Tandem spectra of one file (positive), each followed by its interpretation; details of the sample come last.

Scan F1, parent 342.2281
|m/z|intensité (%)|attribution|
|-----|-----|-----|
|57.070|52|C4H9+|
|74.096|59||
|107.086|9|C8H11+|
|119.086|9|C9H11+|
|149.096|38|C10H13O+|
|191.107|22||
|201.164|16|C15H21+|
|215.143|8|C15H19O+|
|219.102|11||
|229.159|53|C16H21O+|
|231.175|8|C16H23O+|
|247.169|42|C16H23O2+ (C2H9NO3 lost)|
|257.154|27|C17H21O2+ (CH11NO3 lost)|
|275.164|99|C17H23O3+ (CH9NO2 lost)|
|279.196|100|C17H27O3+ (CH5NO2 lost)|
|293.175|66|C17H25O4+ (CH7NO lost)|
|311.186|37|C17H27O5+ (CH5N lost)|
|325.201|87|C18H29O5+ (NH3 lost)|
ID: Composition C18H32NO5+; not identified further. It comes off at 7.5 min.

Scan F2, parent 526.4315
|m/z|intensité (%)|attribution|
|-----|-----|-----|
|57.070|35|C4H9+|
|69.070|4||
|71.086|35|C5H11+|
|74.096|28||
|85.101|26|C6H13+|
|87.044|5|C4H7O2+|
|89.060|100||
|97.102|4||
|99.117|4||
|101.060|5|C5H9O2+|
|130.159|35||
|133.086|66||
|177.112|19||
|183.210|5|C13H27+|
|315.289|4||
|327.202|26|C14H31O8+|
|509.405|20|C27H57O8+ (NH3 lost)|
|526.429|5|precursor|
ID: Composition C27H60NO8+; not identified further. Likely class: Organooxygen compounds. It comes off at 7.6 min.

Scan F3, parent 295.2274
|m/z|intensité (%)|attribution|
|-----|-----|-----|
|57.070|9|C4H9+|
|69.070|10|C5H9+|
|83.086|13|C6H11+|
|95.086|15|C7H11+|
|107.086|14|C8H11+|
|109.101|48|C8H13+|
|121.101|13|C9H13+|
|123.080|7|C8H11O+|
|123.117|11|C9H15+|
|130.159|27||
|135.117|9|C10H15+|
|137.096|13|C9H13O+|
|149.133|100|C11H17+|
|201.164|12|C15H21+ (C3H10O3 lost)|
|219.175|10|C15H23O+ (C3H8O2 lost)|
|259.207|9|C18H27O+ (2 H2O lost)|
|277.217|21|C18H29O2+ (H2O lost)|
|295.227|69|precursor|
ID: Composition C18H31O3+; not identified further. It comes off at 7.7 min.

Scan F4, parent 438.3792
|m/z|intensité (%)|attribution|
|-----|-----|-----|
|57.070|33|C4H9+|
|69.070|3||
|71.086|34|C5H11+|
|74.096|19||
|85.101|24|C6H13+|
|89.060|100||
|97.065|3||
|99.044|3||
|99.117|4||
|113.133|3||
|127.148|3||
|130.159|8||
|133.086|65||
|151.097|4||
|177.112|11||
|195.122|3||
|239.149|63|C10H23O6+|
|421.352|37|C23H49O6+ (NH3 lost)|
ID: C23H52NO6+; most likely C23H48O6 as [M+NH4]+. No structure assigned. Likely class: Organooxygen compounds. It comes off at 7.7 min.
Possible structures for C23H48O6 [M+NH4]+ (probability): 2-[2-[2-[2-(2-tridecoxyethoxy)ethoxy]ethoxy]ethoxy]ethanol, CCCCCCCCCCCCCOCCOCCOCCOCCOCCO (0.30); other (0.70)

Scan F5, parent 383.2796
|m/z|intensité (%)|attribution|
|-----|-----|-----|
|57.070|80|C4H9+|
|69.070|6|C5H9+|
|89.060|85||
|93.070|13|C7H9+|
|95.086|7|C7H11+|
|109.101|14|C8H13+|
|121.065|100|C8H9O+|
|121.101|6|C9H13+|
|123.117|6|C9H15+|
|133.086|36||
|137.096|7|C9H13O+|
|147.081|9|C10H11O+|
|165.091|54|C10H13O2+|
|209.116|15|C12H17O3+|
|233.190|9|C16H25O+|
|271.154|99|C14H23O5+|
|277.218|8|C18H29O2+|
|347.258|7|C22H35O3+ (2 H2O lost)|
ID: Composition C22H39O5+; not identified further. Likely class: Benzene and substituted derivatives. It comes off at 7.8 min.

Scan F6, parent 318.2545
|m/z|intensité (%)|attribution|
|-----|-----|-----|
|58.065|32|C3H8N+|
|72.081|100|C4H10N+|
|73.089|3||
|74.096|7|C4H12N+|
|86.097|3||
|99.044|2||
|229.169|3||
|318.254|59|precursor|
ID: Composition C19H32N3O+; not identified further. It comes off at 7.8 min.

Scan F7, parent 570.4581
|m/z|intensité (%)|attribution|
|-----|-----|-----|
|57.070|29|C4H9+|
|71.086|34|C5H11+|
|73.065|4||
|74.096|31||
|85.101|20|C6H13+|
|87.044|7|C4H7O2+|
|89.060|100|C4H9O2+|
|99.117|4|C7H15+|
|101.060|45|C5H9O2+|
|117.091|4||
|130.159|33||
|133.086|65||
|177.112|19|C8H17O4+|
|221.138|5|C10H21O5+|
|271.264|4||
|371.228|14|C16H35O9+|
|553.430|15|C29H61O9+ (NH3 lost)|
|570.456|10|precursor|
ID: Composition C29H64NO9+; not identified further. Likely class: Organooxygen compounds. It comes off at 7.9 min.

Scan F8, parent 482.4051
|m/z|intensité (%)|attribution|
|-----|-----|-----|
|57.070|22|C4H9+|
|71.086|22|C5H11+|
|74.096|24||
|85.101|14|C6H13+|
|89.060|59||
|99.117|3||
|113.133|2||
|116.053|8||
|130.159|100||
|133.086|36||
|172.115|14||
|177.112|12||
|283.175|21|C12H27O7+|
|465.378|14|C25H53O7+ (NH3 lost)|
ID: Composition C25H56NO7+; not identified further. Likely class: Organooxygen compounds. It comes off at 7.9 min.

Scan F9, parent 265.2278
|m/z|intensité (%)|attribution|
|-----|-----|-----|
|58.065|41|C3H8N+|
|72.081|100|C4H10N+|
|73.089|4||
|74.096|7|C4H12N+|
|86.097|4|C5H12N+|
|90.092|5|C4H12NO+|
|93.070|2||
|95.086|2||
|105.070|3||
|107.086|2||
|148.112|3||
|176.143|3||
|182.902|3||
|265.228|59|precursor|
ID: Composition C16H29N2O+; not identified further. It comes off at 7.9 min.

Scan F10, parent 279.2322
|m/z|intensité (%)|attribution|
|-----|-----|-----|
|69.070|13|C5H9+|
|95.086|14|C7H11+|
|109.101|31|C8H13+|
|111.081|8|C7H11O+|
|119.086|11|C9H11+|
|120.089|8||
|121.101|14|C9H13+|
|123.117|9|C9H15+|
|135.117|8|C10H15+|
|137.096|63|C9H13O+|
|139.112|18|C9H15O+|
|149.023|12||
|149.133|14|C11H17+|
|151.112|12|C10H15O+|
|193.159|9|C13H21O+ (C5H10O lost)|
|203.179|9|C15H23+ (C3H8O2 lost)|
|261.222|13|C18H29O+ (H2O lost)|
|279.232|100|precursor|
ID: Composition C18H31O2+; not identified further. It comes off at 7.9 min.

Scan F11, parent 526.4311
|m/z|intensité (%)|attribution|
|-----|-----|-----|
|57.070|30|C4H9+|
|69.070|4||
|71.086|34|C5H11+|
|73.065|4||
|74.096|20||
|85.101|25|C6H13+|
|87.044|5|C4H7O2+|
|89.060|100||
|99.117|4||
|130.159|21||
|133.086|69||
|177.112|19||
|183.211|4||
|221.139|4||
|283.176|4||
|315.291|4||
|327.202|22|C14H31O8+|
|509.403|20|C27H57O8+ (NH3 lost)|
ID: Composition C27H60NO8+; not identified further. Likely class: Organooxygen compounds. It comes off at 8.0 min.

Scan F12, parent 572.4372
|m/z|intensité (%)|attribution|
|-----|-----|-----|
|57.070|13|C4H9+|
|71.086|17|C5H11+|
|73.065|4|C4H9O+|
|74.096|18||
|85.101|16|C6H13+|
|87.044|6|C4H7O2+|
|89.060|100|C4H9O2+|
|130.159|57||
|131.162|13||
|133.086|56||
|141.163|4|C10H21+|
|177.112|20|C8H17O4+|
|221.139|4|C10H21O5+|
|273.243|3||
|283.264|3||
|415.254|10|C18H39O10+|
|555.411|10|C28H59O10+ (NH3 lost)|
|572.440|5|precursor|
ID: Composition C28H62NO10+; not identified further. Likely class: Organooxygen compounds. It comes off at 8.1 min.

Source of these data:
Source given for the study: Cyanobacteria
Instrument: Q Exactive
Preparation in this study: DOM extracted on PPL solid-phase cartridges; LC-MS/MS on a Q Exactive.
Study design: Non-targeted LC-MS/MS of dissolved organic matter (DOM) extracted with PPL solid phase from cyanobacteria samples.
Material: dissolved organic matter PPL extract
Extract: PPL solid phase extraction
Project: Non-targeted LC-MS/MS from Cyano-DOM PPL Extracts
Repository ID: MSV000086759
